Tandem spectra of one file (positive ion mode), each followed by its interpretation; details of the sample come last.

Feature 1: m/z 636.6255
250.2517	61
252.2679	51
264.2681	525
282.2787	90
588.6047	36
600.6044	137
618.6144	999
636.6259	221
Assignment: Fragments are those of a ceramide. Mass fits Cer 18:1;O2/23:0, C41H81NO3, as [M+H]+. It comes off at 525 s.
Annotated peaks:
  m/z 250.2517 C17H32N+
  m/z 252.2679 C17H34N+
  m/z 264.2681 C18H34N+
  m/z 282.2787 C18H36NO+
  m/z 636.6259 C41H82NO3+ (precursor)

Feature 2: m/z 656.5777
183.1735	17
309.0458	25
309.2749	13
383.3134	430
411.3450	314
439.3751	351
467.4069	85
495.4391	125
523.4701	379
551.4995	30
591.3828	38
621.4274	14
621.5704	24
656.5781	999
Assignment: triacylglycerol; TG 36:0; C39H74O6; [M+NH4]+. It comes off at 527 s.
Annotated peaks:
  m/z 411.3450 C25H47O4+
  m/z 495.4391 C31H59O4+
  m/z 523.4701 C33H63O4+
  m/z 656.5781 C39H78NO6+ (precursor)

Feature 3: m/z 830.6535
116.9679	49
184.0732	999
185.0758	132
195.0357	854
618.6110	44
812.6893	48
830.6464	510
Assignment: Lipid: PC 39:1 (C47H92NO8P, [M+H]+). It comes off at 528 s.
Annotated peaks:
  m/z 184.0732 C5H15NO4P+

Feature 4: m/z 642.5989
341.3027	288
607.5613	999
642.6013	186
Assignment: Fragments are those of a diacylglycerol. Mass fits DG 18:0_18:0, C39H76O5, as [M+NH4]+. The spectrum gives chain length, not branching or attachment site. It comes off at 535 s.

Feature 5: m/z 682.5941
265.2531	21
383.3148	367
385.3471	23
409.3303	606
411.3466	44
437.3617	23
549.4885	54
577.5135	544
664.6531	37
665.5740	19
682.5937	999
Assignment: triacylglycerol; TG 38:1; C41H76O6; [M+NH4]+. It comes off at 535 s.
Annotated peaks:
  m/z 383.3148 C23H43O4+
  m/z 409.3303 C25H45O4+
  m/z 411.3466 C25H47O4+
  m/z 549.4885 C35H65O4+
  m/z 682.5937 C41H80NO6+ (precursor)

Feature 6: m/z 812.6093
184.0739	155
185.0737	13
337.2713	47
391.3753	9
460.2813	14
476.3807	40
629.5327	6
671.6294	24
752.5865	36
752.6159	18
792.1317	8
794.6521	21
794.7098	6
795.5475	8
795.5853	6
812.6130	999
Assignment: [M+H]+ of PC 38:3, C46H86NO8P (rule-based lipid annotation). It comes off at 536 s.
Annotated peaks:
  m/z 184.0739 C5H15NO4P+
  m/z 460.2813 C23H43NO6P+
  m/z 812.6130 C46H87NO8P+ (precursor)

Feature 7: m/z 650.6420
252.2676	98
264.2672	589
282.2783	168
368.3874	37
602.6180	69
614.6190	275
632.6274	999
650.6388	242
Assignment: ceramide; Cer 18:1;O2/24:0; C42H83NO3; [M+H]+. It comes off at 537 s.
Annotated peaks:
  m/z 252.2676 C17H34N+
  m/z 282.2783 C18H36NO+
  m/z 650.6388 C42H84NO3+ (precursor)

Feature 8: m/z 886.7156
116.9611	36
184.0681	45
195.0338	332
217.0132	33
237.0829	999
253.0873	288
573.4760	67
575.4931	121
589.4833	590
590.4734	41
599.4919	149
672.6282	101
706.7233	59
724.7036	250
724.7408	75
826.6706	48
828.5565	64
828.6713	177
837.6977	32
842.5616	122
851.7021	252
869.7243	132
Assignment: No annotation. It comes off at 541 s.

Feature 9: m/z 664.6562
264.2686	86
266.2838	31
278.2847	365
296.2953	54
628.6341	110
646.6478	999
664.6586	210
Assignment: Likely formula C43H85NO3 ([M+H]+, ion C43H86NO3+). Class: Sphingolipids. Confidence 0.99. It comes off at 545 s.
Annotated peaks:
  m/z 264.2686 C18H34N+
  m/z 278.2847 C19H36N+
  m/z 296.2953 C19H38NO+
  m/z 646.6478 C43H84NO2+ loss of H2O
  m/z 664.6586 C43H86NO3+ (precursor)

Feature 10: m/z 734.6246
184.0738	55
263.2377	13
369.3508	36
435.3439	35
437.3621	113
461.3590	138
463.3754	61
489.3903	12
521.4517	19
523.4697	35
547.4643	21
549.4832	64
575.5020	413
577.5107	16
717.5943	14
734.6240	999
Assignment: Level 3: TG 42:3 | C45H80O6 | [M+NH4]+. It comes off at 551 s.
Annotated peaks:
  m/z 369.3508 C27H45+
  m/z 437.3621 C27H49O4+
  m/z 523.4697 C33H63O4+
  m/z 575.5020 C37H67O4+
  m/z 734.6240 C45H84NO6+ (precursor)

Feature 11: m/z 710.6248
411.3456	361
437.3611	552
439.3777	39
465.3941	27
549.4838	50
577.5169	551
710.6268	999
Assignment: Lipid: TG 40:1 (C43H80O6, [M+NH4]+). Only the total of carbons and double bonds is known. It comes off at 556 s.
Annotated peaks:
  m/z 411.3456 C25H47O4+
  m/z 437.3611 C27H49O4+
  m/z 439.3777 C27H51O4+
  m/z 465.3941 C29H53O4+
  m/z 577.5169 C37H69O4+
  m/z 710.6268 C43H84NO6+ (precursor)

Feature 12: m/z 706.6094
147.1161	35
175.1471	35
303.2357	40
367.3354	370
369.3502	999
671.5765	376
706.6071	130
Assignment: Lipid CE 20:4;O (C47H76O3, [M+NH4]+); chains and positions are not fixed. Confidence 0.97. It comes off at 559 s.
Annotated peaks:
  m/z 367.3354 C27H43+
  m/z 369.3502 C27H45+
  m/z 671.5765 C47H75O2+ loss of H2O + NH3
  m/z 706.6071 C47H80NO3+ (precursor)

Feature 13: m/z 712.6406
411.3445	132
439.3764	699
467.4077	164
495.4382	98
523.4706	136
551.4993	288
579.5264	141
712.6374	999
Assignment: Lipid: TG 40:0 (C43H82O6, [M+NH4]+). It comes off at 573 s.
Annotated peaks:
  m/z 439.3764 C27H51O4+
  m/z 467.4077 C29H55O4+
  m/z 523.4706 C33H63O4+
  m/z 712.6374 C43H86NO6+ (precursor)

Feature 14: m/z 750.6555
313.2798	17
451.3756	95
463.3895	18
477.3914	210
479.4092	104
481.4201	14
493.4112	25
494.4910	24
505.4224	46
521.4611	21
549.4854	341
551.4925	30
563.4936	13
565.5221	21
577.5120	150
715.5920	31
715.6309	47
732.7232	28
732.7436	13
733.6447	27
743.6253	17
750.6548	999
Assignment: [M+NH4]+ of TG 43:2, C46H84O6 (rule-based lipid annotation). It comes off at 576 s.
Annotated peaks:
  m/z 477.3914 C30H53O4+
  m/z 479.4092 C30H55O4+
  m/z 494.4910 C32H64NO2+
  m/z 549.4854 C35H65O4+
  m/z 565.5221 C36H69O4+
  m/z 750.6548 C46H88NO6+ (precursor)

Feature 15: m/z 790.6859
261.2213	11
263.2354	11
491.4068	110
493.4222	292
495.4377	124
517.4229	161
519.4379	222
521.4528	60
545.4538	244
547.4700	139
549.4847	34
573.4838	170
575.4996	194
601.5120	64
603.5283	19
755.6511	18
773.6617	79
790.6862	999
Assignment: triacylglycerol; TG 46:3; C49H88O6; [M+NH4]+. It comes off at 581 s.
Annotated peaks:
  m/z 517.4229 C33H57O4+
  m/z 545.4538 C35H61O4+
  m/z 547.4700 C35H63O4+
  m/z 755.6511 C49H87O5+ loss of H2O + NH3
  m/z 773.6617 C49H89O6+ loss of NH3
  m/z 790.6862 C49H92NO6+ (precursor)

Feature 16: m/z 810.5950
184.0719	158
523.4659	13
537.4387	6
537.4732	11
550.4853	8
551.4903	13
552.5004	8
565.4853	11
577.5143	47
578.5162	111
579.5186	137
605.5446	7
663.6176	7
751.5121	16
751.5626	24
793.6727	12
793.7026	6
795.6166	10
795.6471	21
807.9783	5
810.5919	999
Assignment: [M+H]+ of PC 38:4, C46H84NO8P (rule-based lipid annotation). It comes off at 582 s.
Annotated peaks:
  m/z 550.4853 C34H64NO4+
  m/z 552.5004 C34H66NO4+
  m/z 565.4853 C35H65O5+
  m/z 578.5162 C36H68NO4+
  m/z 751.5626 C44H80O7P+ loss of C2H5NO
  m/z 810.5919 C46H85NO8P+ (precursor)

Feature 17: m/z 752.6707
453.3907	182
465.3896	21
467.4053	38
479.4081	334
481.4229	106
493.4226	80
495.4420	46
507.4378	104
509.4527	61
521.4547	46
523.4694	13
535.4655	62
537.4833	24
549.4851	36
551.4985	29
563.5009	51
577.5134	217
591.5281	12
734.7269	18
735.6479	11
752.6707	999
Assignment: Lipid: TG 43:1 (C46H86O6, [M+NH4]+). It comes off at 583 s.
Annotated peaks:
  m/z 479.4081 C30H55O4+
  m/z 481.4229 C30H57O4+
  m/z 493.4226 C31H57O4+
  m/z 495.4420 C31H59O4+
  m/z 521.4547 C33H61O4+
  m/z 549.4851 C35H65O4+
  m/z 563.5009 C36H67O4+
  m/z 752.6707 C46H90NO6+ (precursor)

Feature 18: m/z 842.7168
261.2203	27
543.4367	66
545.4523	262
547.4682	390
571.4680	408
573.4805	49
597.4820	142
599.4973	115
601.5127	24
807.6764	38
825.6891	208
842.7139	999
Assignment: Formula only (level 4): ion C53H96NO6+; adduct uncertain. It comes off at 586 s.
Annotated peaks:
  m/z 261.2203 C18H29O+

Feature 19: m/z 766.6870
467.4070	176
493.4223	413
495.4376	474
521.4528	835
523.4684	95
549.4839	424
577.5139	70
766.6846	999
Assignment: Lipid: TG 44:1 (C47H88O6, [M+NH4]+). It comes off at 588 s.

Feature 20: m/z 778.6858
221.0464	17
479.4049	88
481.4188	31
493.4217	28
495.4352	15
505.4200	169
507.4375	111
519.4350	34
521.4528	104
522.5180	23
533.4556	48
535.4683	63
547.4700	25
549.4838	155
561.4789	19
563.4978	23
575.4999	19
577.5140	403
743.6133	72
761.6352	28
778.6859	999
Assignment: Lipid: TG 45:2 (C48H88O6, [M+NH4]+). It comes off at 588 s.
Annotated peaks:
  m/z 533.4556 C34H61O4+
  m/z 547.4700 C35H63O4+
  m/z 778.6859 C48H92NO6+ (precursor)

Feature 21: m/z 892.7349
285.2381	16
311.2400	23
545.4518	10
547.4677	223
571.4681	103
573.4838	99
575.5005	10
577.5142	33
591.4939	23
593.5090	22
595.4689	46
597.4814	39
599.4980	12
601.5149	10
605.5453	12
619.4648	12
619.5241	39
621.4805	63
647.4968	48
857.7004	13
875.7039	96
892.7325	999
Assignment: The ion is best explained as C57H98NO6+. It comes off at 592 s.
Annotated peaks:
  m/z 575.5005 C37H67O4+
  m/z 857.7004 C57H93O5+ loss of H2O + NH3
  m/z 892.7325 C57H98NO6+ (precursor)

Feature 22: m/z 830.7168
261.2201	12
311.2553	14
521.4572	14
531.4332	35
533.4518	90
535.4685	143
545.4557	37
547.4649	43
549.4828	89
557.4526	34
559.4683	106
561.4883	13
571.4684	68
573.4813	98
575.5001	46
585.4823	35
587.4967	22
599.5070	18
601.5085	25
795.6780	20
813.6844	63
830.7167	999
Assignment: Precursor ion composition C52H96NO6+; no structure assigned. It comes off at 593 s.
Annotated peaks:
  m/z 261.2201 C18H29O+
  m/z 521.4572 C33H61O4+
  m/z 545.4557 C35H61O4+
  m/z 561.4883 C36H65O4+
  m/z 599.5070 C39H67O4+
  m/z 601.5085 C38H67NO4+•
  m/z 830.7167 C52H96NO6+ (precursor)

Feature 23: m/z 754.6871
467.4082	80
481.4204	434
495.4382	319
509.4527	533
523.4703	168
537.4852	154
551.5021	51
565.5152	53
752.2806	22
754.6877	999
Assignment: [M+NH4]+ of TG 43:0, C46H88O6 (rule-based lipid annotation). It comes off at 596 s.
Annotated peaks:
  m/z 467.4082 C29H55O4+
  m/z 495.4382 C31H59O4+
  m/z 523.4703 C33H63O4+
  m/z 537.4852 C34H65O4+
  m/z 551.5021 C35H67O4+
  m/z 754.6877 C46H92NO6+ (precursor)

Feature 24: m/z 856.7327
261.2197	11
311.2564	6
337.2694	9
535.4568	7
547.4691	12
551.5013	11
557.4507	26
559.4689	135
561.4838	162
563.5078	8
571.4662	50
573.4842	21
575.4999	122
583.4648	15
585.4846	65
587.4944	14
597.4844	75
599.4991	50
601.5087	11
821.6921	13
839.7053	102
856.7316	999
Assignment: Precursor ion composition C54H98NO6+; no structure assigned. It comes off at 596 s.
Annotated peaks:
  m/z 551.5013 C35H67O4+
  m/z 856.7316 C54H98NO6+ (precursor)

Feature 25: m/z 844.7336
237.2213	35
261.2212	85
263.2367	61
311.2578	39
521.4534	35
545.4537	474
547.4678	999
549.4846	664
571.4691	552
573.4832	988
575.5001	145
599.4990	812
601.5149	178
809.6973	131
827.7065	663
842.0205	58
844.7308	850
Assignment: Lipid: TG 50:4 (C53H94O6, [M+NH4]+). It comes off at 600 s.
Annotated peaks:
  m/z 261.2212 C18H29O+
  m/z 263.2367 C18H31O+
  m/z 545.4537 C35H61O4+
  m/z 844.7308 C53H98NO6+ (precursor)

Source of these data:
Organism: Homo sapiens
Time: 3 months
Clinical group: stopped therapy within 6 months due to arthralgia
Material: serum
Method: positive mode
Treatment: aromatase inhibitor therapy
Study: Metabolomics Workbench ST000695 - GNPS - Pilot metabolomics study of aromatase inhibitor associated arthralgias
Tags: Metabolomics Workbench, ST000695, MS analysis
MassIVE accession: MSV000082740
